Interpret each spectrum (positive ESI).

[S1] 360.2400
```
(59.050,100) [C3H7O+]
(99.044,68) [C5H7O2+]
(125.096,66)
(107.086,48) [C8H11+]
(109.065,43) [C7H9O+]
(71.049,42) [C4H7O+]
(95.086,39) [C7H11+]
(123.080,39)
(325.164,38)
(143.107,36) [C8H15O2+]
(307.190,35) [C18H27O4+]
(325.201,33) [C18H29O5+]
(141.091,32) [C8H13O2+]
(153.091,32) [C9H13O2+]
(83.049,31) [C5H7O+]
(93.070,30) [C7H9+]
(119.085,29) [C9H11+]
(183.102,29) [C10H15O3+]
(81.070,28) [C6H9+]
(243.157,27)
(101.060,27) [C5H9O2+]
(111.080,27) [C7H11O+]
(137.096,26) [C9H13O+]
(289.179,26) [C18H25O3+]
(121.101,25)
(85.065,25) [C5H9O+]
(163.075,24) [C10H11O2+]
(97.065,24) [C6H9O+]
```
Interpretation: C18H34NO6+; most likely C18H30O6 as [M+NH4]+. No structure assigned. Retention 2.6 min.

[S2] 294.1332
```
(149.060,100) [C9H9O2+]
(84.045,22) [C4H6NO+]
(105.033,16) [C7H5O+]
(211.096,16) [C11H15O4+]
(150.063,11)
(212.100,2)
(106.037,1)
(95.085,1)
(209.117,1)
```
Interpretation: C15H20NO5+; most likely C15H19NO5 as [M+H]+. No structure assigned. Retention 2.6 min.

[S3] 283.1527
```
(265.143,100) [C15H21O4+]
(99.044,90) [C5H7O2+]
(107.049,54) [C7H7O+]
(247.133,46) [C15H19O3+]
(93.070,33) [C7H9+]
(109.065,32) [C7H9O+]
(283.151,30) [precursor]
(205.122,27) [C13H17O2+]
(183.102,27) [C10H15O3+]
(123.080,26)
(137.096,22) [C9H13O+]
(101.060,20) [C5H9O2+]
(85.065,19) [C5H9O+]
(266.147,18)
(71.049,18) [C4H7O+]
(95.086,18) [C7H11+]
(165.091,17) [C10H13O2+]
(187.112,15) [C13H15O+]
(107.086,14) [C8H11+]
(97.065,14) [C6H9O+]
(121.101,14)
(81.070,13) [C6H9+]
(119.086,13) [C9H11+]
(125.096,13)
(207.102,12) [C12H15O3+]
(159.117,12) [C12H15+]
(167.107,12) [C10H15O2+]
(95.049,12) [C6H7O+]
```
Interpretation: The ion is C15H23O5+. Retention 2.6 min.

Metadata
Species: Homo sapiens
Acquired on: Q Exactive
This injection: time: day 7; method: C18 reverse phase, positive ESI, Q Exactive; extract: ethanol-water (9:1); material: oral cavity swab
